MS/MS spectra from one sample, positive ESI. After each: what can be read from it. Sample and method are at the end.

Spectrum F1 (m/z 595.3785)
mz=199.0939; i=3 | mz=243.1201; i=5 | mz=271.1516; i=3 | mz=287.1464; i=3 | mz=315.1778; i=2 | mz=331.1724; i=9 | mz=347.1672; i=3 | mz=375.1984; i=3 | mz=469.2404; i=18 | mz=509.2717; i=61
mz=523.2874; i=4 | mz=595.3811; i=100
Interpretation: C31H56NaO9+; most likely C31H56O9 as [M+Na]+. No structure assigned. Class: Benzene and substituted derivatives. tR 342 s.
Peak assignments: 199.0939 C8H16NaO4+; 243.1201 C10H20NaO5+; 271.1516 C12H24NaO5+; 287.1464 C12H24NaO6+; 331.1724 C14H28NaO7+; 347.1672 C14H28NaO8+; 375.1984 C16H32NaO8+; 469.2404 C22H38NaO9+; 509.2717 C25H42NaO9+ (C6H14 lost); 523.2874 C26H44NaO9+ (C5H12 lost); 595.3811 precursor
Possible structures for C31H56O9 [M+Na]+ (probability): CCCCCCC(C)(C)c1ccc(OCCOCCOCCOCCOCCOCCOCCOCCO)cc1, p=24%; CCC(C)(C)CC(C)(C)c1ccc(OCCOCCOCCOCCOCCOCCOCCOCCO)cc1 (in silico), p=4%; CCC(C)CCC(CC)c1ccc(OCCOCCOCCOCCOCCOCCOCCOCCO)cc1, p=3%; none of these, p=69%

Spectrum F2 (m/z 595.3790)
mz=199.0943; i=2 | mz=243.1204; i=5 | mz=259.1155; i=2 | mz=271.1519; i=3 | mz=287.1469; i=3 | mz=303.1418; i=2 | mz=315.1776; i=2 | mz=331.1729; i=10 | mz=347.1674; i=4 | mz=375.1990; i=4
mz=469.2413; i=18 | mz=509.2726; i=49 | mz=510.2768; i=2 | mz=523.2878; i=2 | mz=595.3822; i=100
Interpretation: C31H56NaO9+; most likely C31H56O9 as [M+Na]+. No structure assigned. Class: Benzene and substituted derivatives. tR 343 s.
Peak assignments: 199.0943 C8H16NaO4+; 243.1204 C10H20NaO5+; 271.1519 C12H24NaO5+; 287.1469 C12H24NaO6+; 315.1776 C14H28NaO6+; 331.1729 C14H28NaO7+; 347.1674 C14H28NaO8+; 375.1990 C16H32NaO8+; 469.2413 C22H38NaO9+; 509.2726 C25H42NaO9+ (C6H14 lost); 523.2878 C26H44NaO9+ (C5H12 lost); 595.3822 precursor
Possible structures for C31H56O9 [M+Na]+ (probability): CCCCCCC(C)(C)c1ccc(OCCOCCOCCOCCOCCOCCOCCOCCO)cc1, p=24%; CCC(C)(C)CC(C)(C)c1ccc(OCCOCCOCCOCCOCCOCCOCCOCCO)cc1 (in silico), p=4%; CCC(C)CCC(CC)c1ccc(OCCOCCOCCOCCOCCOCCOCCOCCO)cc1, p=3%; none of these, p=69%

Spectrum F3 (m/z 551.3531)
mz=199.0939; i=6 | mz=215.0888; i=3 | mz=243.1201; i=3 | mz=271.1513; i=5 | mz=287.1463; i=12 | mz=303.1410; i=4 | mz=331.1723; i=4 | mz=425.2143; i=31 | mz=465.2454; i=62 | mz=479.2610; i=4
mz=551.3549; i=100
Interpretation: C29H52NaO8+; most likely C29H52O8 as [M+Na]+. No structure assigned. Class: Benzene and substituted derivatives. tR 343 s.
Peak assignments: 199.0939 C8H16NaO4+; 215.0888 C8H16NaO5+; 243.1201 C10H20NaO5+; 271.1513 C12H24NaO5+; 287.1463 C12H24NaO6+; 303.1410 C12H24NaO7+; 331.1723 C14H28NaO7+; 425.2143 C20H34NaO8+; 465.2454 C23H38NaO8+ (C6H14 lost); 479.2610 C24H40NaO8+ (C5H12 lost); 551.3549 precursor
Possible structures for C29H52O8 [M+Na]+ (probability): CCCCCCC(C)(C)c1ccc(OCCOCCOCCOCCOCCOCCOCCO)cc1, p=30%; CCC(C)(C)CC(C)(C)c1ccc(OCCOCCOCCOCCOCCOCCOCCO)cc1 (in silico), p=6%; none of these, p=64%

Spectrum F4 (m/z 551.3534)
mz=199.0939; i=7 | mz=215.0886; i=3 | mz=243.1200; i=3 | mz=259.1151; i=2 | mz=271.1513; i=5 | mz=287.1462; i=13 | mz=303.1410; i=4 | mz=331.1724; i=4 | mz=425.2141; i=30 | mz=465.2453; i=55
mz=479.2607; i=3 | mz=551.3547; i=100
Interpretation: C29H52NaO8+; most likely C29H52O8 as [M+Na]+. No structure assigned. Class: Benzene and substituted derivatives. tR 344 s.
Peak assignments: 199.0939 C8H16NaO4+; 215.0886 C8H16NaO5+; 243.1200 C10H20NaO5+; 271.1513 C12H24NaO5+; 287.1462 C12H24NaO6+; 303.1410 C12H24NaO7+; 331.1724 C14H28NaO7+; 425.2141 C20H34NaO8+; 465.2453 C23H38NaO8+ (C6H14 lost); 479.2607 C24H40NaO8+ (C5H12 lost); 551.3547 precursor
Possible structures for C29H52O8 [M+Na]+ (probability): CCCCCCC(C)(C)c1ccc(OCCOCCOCCOCCOCCOCCOCCO)cc1, p=30%; CCC(C)(C)CC(C)(C)c1ccc(OCCOCCOCCOCCOCCOCCOCCO)cc1 (in silico), p=6%; none of these, p=64%

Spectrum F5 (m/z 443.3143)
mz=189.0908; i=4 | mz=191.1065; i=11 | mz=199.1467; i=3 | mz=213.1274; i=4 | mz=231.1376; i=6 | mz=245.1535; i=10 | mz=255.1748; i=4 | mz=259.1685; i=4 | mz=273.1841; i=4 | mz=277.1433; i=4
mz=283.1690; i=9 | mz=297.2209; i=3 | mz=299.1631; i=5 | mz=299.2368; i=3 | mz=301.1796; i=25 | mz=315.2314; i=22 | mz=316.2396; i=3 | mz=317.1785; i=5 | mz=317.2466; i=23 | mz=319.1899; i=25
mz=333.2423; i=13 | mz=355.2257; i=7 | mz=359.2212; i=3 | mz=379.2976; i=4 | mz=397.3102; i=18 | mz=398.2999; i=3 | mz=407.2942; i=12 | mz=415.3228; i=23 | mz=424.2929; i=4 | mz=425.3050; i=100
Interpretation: Ion formula C28H43O4+; adduct and structure open. tR 350 s.
Peak assignments: 191.1065 C12H15O2+; 213.1274 C15H17O+; 231.1376 C15H19O2+; 245.1535 C16H21O2+; 259.1685 C17H23O2+; 277.1433 C16H21O4+; 283.1690 C19H23O2+; 299.1631 C19H23O3+; 301.1796 C19H25O3+; 315.2314 C21H31O2+; 317.2466 C21H33O2+; 319.1899 C19H27O4+; 333.2423 C21H33O3+; 355.2257 C23H31O3+ (C5H12O lost); 397.3102 C27H41O2+ (CH2O2 lost); 407.2942 C28H39O2+ (2 H2O lost); 425.3050 C28H41O3+ (H2O lost)

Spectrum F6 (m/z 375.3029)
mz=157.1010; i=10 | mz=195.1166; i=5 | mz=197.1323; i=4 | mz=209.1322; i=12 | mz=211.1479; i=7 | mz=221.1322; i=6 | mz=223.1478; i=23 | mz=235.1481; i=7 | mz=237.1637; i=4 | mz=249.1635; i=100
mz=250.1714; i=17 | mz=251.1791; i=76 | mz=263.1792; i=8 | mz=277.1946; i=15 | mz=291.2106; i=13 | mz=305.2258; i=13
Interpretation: Ion formula C28H39+; adduct and structure open. tR 352 s.
Peak assignments: 157.1010 C12H13+; 195.1166 C15H15+; 197.1323 C15H17+; 209.1322 C16H17+; 211.1479 C16H19+; 221.1322 C17H17+; 223.1478 C17H19+; 235.1481 C18H19+; 249.1635 C19H21+; 250.1714 C19H22+•; 251.1791 C19H23+; 263.1792 C20H23+; 277.1946 C21H25+ (C7H14 lost); 291.2106 C22H27+ (C6H12 lost); 305.2258 C23H29+ (C5H10 lost)

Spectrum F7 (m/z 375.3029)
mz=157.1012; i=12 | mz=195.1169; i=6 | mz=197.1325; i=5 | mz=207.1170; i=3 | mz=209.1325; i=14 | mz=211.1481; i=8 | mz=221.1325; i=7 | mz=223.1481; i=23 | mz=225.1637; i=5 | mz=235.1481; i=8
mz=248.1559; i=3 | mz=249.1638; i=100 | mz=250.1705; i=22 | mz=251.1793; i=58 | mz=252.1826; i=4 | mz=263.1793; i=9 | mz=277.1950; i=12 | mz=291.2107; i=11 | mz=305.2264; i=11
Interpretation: Ion formula C28H39+; adduct and structure open. tR 352 s.
Peak assignments: 157.1012 C12H13+; 195.1169 C15H15+; 197.1325 C15H17+; 209.1325 C16H17+; 211.1481 C16H19+; 221.1325 C17H17+; 223.1481 C17H19+; 225.1637 C17H21+; 235.1481 C18H19+; 249.1638 C19H21+; 250.1705 C19H22+•; 251.1793 C19H23+; 263.1793 C20H23+; 277.1950 C21H25+ (C7H14 lost); 291.2107 C22H27+ (C6H12 lost); 305.2264 C23H29+ (C5H10 lost)

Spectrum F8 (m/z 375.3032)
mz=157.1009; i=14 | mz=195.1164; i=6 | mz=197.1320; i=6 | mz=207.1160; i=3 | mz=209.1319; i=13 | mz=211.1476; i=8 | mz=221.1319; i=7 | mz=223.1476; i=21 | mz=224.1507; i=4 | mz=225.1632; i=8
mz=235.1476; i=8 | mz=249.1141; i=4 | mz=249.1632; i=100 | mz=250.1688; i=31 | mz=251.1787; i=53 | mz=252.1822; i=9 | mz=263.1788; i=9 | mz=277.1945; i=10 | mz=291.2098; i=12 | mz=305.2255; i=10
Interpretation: Ion formula C28H39+; adduct and structure open. tR 353 s.
Peak assignments: 157.1009 C12H13+; 195.1164 C15H15+; 197.1320 C15H17+; 209.1319 C16H17+; 211.1476 C16H19+; 221.1319 C17H17+; 223.1476 C17H19+; 225.1632 C17H21+; 235.1476 C18H19+; 249.1632 C19H21+; 251.1787 C19H23+; 263.1788 C20H23+; 277.1945 C21H25+ (C7H14 lost); 291.2098 C22H27+ (C6H12 lost); 305.2255 C23H29+ (C5H10 lost)

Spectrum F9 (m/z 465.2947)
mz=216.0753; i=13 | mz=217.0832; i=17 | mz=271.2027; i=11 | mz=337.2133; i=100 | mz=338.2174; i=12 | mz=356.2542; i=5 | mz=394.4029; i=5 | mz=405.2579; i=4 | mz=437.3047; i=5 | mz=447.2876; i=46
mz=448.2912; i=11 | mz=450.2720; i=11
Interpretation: Ion formula C28H42NaO4+; adduct and structure open. This ion alone may not settle the call. tR 354 s.
Peak assignments: 216.0753 C11H13NaO3+•; 217.0832 C11H14NaO3+; 271.2027 C17H28NaO+; 337.2133 C21H30NaO2+; 447.2876 C28H40NaO3+ (H2O lost); 450.2720 C27H39NaO4+•

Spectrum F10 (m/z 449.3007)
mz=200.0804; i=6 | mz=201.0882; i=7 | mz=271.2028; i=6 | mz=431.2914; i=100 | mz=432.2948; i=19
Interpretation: Ion formula C28H42NaO3+; adduct and structure open. Class: Steroids and steroid derivatives. This ion alone may not settle the call. tR 357 s.
Peak assignments: 201.0882 C11H14NaO2+; 271.2028 C17H28NaO+; 431.2914 C28H40NaO2+ (H2O lost)

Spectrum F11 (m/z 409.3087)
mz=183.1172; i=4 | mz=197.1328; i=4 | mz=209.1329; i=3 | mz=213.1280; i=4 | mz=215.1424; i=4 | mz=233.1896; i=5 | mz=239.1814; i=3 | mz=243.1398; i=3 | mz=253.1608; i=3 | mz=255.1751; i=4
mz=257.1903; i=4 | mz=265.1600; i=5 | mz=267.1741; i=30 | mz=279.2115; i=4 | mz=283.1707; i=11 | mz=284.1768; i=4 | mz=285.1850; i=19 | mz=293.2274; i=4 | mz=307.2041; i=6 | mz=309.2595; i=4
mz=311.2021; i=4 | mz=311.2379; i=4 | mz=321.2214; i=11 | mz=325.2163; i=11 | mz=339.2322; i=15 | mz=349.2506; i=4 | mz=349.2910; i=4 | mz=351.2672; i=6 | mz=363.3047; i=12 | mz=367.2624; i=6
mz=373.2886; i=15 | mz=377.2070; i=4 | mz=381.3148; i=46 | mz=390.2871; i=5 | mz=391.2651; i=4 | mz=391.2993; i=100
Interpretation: Ion formula probably C28H41O2+. Class: Steroids and steroid derivatives. tR 362 s.
Peak assignments: 197.1328 C15H17+; 215.1424 C15H19O+; 233.1896 C16H25O+; 257.1903 C18H25O+; 267.1741 C19H23O+; 285.1850 C19H25O2+; 307.2041 C22H27O+; 321.2214 C23H29O+ (C5H12O lost); 325.2163 C22H29O2+ (C6H12 lost); 339.2322 C23H31O2+ (C5H10 lost); 351.2672 C25H35O+ (C3H6O lost); 363.3047 C27H39+ (CH2O2 lost); 367.2624 C25H35O2+ (C3H6 lost); 373.2886 C28H37+ (2 H2O lost); 381.3148 C27H41O+ (CO lost); 391.2993 C28H39O+ (H2O lost)

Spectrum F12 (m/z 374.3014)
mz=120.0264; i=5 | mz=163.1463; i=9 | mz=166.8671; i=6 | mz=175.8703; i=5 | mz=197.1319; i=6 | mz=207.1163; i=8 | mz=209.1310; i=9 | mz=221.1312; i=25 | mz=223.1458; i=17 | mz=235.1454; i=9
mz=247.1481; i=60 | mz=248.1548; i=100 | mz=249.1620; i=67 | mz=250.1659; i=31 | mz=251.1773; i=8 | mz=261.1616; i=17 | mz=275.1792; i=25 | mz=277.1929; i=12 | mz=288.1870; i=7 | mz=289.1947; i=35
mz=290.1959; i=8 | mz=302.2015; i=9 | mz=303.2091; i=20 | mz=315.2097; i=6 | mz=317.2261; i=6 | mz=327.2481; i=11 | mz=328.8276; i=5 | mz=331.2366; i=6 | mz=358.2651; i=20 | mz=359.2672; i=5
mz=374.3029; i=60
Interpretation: No annotation. tR 363 s.

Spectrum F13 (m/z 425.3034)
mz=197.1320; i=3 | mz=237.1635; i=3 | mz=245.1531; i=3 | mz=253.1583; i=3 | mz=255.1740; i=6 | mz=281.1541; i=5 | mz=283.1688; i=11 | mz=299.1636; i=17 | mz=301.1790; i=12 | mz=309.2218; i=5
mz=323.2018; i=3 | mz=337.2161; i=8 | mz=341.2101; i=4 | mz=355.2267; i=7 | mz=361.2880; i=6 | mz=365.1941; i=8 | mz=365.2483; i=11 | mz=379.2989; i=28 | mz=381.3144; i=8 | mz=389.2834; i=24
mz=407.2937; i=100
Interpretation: Ion formula C28H41O3+; adduct and structure open. tR 368 s.
Peak assignments: 255.1740 C18H23O+; 281.1541 C19H21O2+; 283.1688 C19H23O2+; 299.1636 C19H23O3+; 301.1790 C19H25O3+; 309.2218 C22H29O+; 337.2161 C23H29O2+ (C5H12O lost); 355.2267 C23H31O3+ (C5H10 lost); 361.2880 C27H37+ (CH2O2 + H2O lost); 379.2989 C27H39O+ (CH2O2 lost); 381.3144 C27H41O+ (CO2 lost); 389.2834 C28H37O+ (2 H2O lost); 407.2937 C28H39O2+ (H2O lost)

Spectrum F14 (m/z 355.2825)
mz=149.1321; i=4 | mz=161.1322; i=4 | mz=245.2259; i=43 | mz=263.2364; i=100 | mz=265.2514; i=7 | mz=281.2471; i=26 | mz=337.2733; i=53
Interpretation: [M+H]+ of C21H38O4. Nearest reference: MG 18:2; the fit is partial. The chain is known only by its carbons and double bonds. (monoacylglycerol). tR 371 s.
Peak assignments: 149.1321 C11H17+; 161.1322 C12H17+; 245.2259 C18H29+; 263.2364 C18H31O+ (C3H8O3 lost); 265.2514 C18H33O+ (C3H6O3 lost); 281.2471 C18H33O2+ (C3H6O2 lost); 337.2733 C21H37O3+ (H2O lost)

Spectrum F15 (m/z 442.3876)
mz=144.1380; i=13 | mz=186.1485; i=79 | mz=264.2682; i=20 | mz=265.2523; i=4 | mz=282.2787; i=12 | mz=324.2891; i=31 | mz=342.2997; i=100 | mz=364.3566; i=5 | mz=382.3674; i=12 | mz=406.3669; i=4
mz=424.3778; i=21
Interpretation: C26H52NO4+; most likely C26H51NO4 as [M+H]+. No structure assigned. tR 375 s.
Peak assignments: 144.1380 C8H18NO+; 186.1485 C10H20NO2+; 264.2682 C18H34N+; 282.2787 C18H36NO+; 324.2891 C20H38NO2+; 342.2997 C20H40NO3+; 364.3566 C24H46NO+ (C2H6O3 lost); 382.3674 C24H48NO2+ (C2H4O2 lost); 424.3778 C26H50NO3+ (H2O lost)

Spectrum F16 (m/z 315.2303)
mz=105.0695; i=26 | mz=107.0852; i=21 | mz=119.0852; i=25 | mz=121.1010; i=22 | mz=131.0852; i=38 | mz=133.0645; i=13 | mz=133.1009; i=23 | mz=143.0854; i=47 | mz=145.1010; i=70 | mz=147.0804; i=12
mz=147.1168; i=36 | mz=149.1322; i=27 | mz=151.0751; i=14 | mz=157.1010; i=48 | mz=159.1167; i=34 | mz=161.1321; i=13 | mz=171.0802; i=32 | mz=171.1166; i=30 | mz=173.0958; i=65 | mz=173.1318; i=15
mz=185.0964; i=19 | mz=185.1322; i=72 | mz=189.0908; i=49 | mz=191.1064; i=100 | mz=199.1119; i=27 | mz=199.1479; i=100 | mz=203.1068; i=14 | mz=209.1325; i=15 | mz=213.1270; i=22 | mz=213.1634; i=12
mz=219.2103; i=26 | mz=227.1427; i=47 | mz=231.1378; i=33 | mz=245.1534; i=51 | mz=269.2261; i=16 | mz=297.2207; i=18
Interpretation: Ion formula C21H31O2+; adduct and structure open. tR 382 s.
Peak assignments: 105.0695 C8H9+; 107.0852 C8H11+; 119.0852 C9H11+; 121.1010 C9H13+; 131.0852 C10H11+; 133.0645 C9H9O+; 133.1009 C10H13+; 143.0854 C11H11+; 145.1010 C11H13+; 147.0804 C10H11O+; 147.1168 C11H15+; 149.1322 C11H17+; 151.0751 C9H11O2+; 157.1010 C12H13+; 159.1167 C12H15+; 161.1321 C12H17+; 171.0802 C12H11O+; 171.1166 C13H15+; 173.0958 C12H13O+; 173.1318 C13H17+; 185.0964 C13H13O+; 185.1322 C14H17+; 189.0908 C12H13O2+; 191.1064 C12H15O2+; 199.1119 C14H15O+; 199.1479 C15H19+; 203.1068 C13H15O2+; 213.1270 C15H17O+; 213.1634 C16H21+; 219.2103 C16H27+ (C5H4O2 lost); 227.1427 C16H19O+ (C5H12O lost); 231.1378 C15H19O2+ (C6H12 lost); 245.1534 C16H21O2+ (C5H10 lost); 269.2261 C20H29+ (CH2O2 lost); 297.2207 C21H29O+ (H2O lost)

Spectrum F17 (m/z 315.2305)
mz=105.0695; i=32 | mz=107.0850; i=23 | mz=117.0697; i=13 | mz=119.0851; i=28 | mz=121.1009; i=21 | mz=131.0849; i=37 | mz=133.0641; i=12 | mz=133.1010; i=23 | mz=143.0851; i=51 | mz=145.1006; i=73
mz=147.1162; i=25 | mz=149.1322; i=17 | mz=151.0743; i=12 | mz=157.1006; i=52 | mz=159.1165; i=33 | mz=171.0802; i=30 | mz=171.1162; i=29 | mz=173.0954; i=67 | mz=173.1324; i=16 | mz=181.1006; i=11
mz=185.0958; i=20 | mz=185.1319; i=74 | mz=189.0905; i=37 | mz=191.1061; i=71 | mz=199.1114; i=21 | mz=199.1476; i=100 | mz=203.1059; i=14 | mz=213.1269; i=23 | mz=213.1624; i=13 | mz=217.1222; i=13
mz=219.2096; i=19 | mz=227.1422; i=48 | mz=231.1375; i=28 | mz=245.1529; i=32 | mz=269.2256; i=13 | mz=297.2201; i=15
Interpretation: Ion formula C21H31O2+; adduct and structure open. tR 383 s.
Peak assignments: 105.0695 C8H9+; 107.0850 C8H11+; 117.0697 C9H9+; 119.0851 C9H11+; 121.1009 C9H13+; 131.0849 C10H11+; 133.0641 C9H9O+; 133.1010 C10H13+; 143.0851 C11H11+; 145.1006 C11H13+; 147.1162 C11H15+; 149.1322 C11H17+; 151.0743 C9H11O2+; 157.1006 C12H13+; 159.1165 C12H15+; 171.0802 C12H11O+; 171.1162 C13H15+; 173.0954 C12H13O+; 173.1324 C13H17+; 185.0958 C13H13O+; 185.1319 C14H17+; 189.0905 C12H13O2+; 191.1061 C12H15O2+; 199.1114 C14H15O+; 199.1476 C15H19+; 203.1059 C13H15O2+; 213.1269 C15H17O+; 217.1222 C14H17O2+ (C7H14 lost); 219.2096 C16H27+ (C5H4O2 lost); 227.1422 C16H19O+ (C5H12O lost); 231.1375 C15H19O2+ (C6H12 lost); 245.1529 C16H21O2+ (C5H10 lost); 269.2256 C20H29+ (CH2O2 lost); 297.2201 C21H29O+ (H2O lost)

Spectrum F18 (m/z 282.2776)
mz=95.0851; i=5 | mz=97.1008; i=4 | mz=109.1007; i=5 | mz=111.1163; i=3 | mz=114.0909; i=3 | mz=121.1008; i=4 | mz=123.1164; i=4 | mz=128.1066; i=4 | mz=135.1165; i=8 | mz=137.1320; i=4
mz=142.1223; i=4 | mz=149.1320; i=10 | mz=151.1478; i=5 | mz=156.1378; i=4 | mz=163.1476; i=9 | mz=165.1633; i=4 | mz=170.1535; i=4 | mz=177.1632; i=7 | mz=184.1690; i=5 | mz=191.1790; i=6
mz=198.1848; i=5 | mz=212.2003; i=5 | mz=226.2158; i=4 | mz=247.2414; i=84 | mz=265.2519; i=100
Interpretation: [M+H]+ of C18H35NO. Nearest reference: FA 18:1 amide; the fit is partial. The chain is known only by its carbons and double bonds. (fatty acid amide). tR 384 s.
Peak assignments: 95.0851 C7H11+; 97.1008 C7H13+; 109.1007 C8H13+; 111.1163 C8H15+; 114.0909 C6H12NO+; 121.1008 C9H13+; 123.1164 C9H15+; 128.1066 C7H14NO+; 135.1165 C10H15+; 137.1320 C10H17+; 142.1223 C8H16NO+; 149.1320 C11H17+; 151.1478 C11H19+; 156.1378 C9H18NO+; 165.1633 C12H21+; 170.1535 C10H20NO+; 184.1690 C11H22NO+ (C7H14 lost); 198.1848 C12H24NO+ (C6H12 lost); 212.2003 C13H26NO+ (C5H10 lost); 226.2158 C14H28NO+ (C4H8 lost); 247.2414 C18H31+ (H2O + NH3 lost); 265.2519 C18H33O+ (NH3 lost)

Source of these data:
Species: Aspergillus sp. 3G and Phellinus noxius
Acquired on: LTQ Orbitrap Elite
Preparation in this study: Coculture extract analysed by LC-MS/MS on an LTQ Orbitrap Elite in positive mode.
Sample: method: positive mode, LTQ Orbitrap Elite; treatment: co-culture with Phellinus noxius; strain: 3G
Dataset: Aspergillus 3G cocultured with Phellinus noxius
Repository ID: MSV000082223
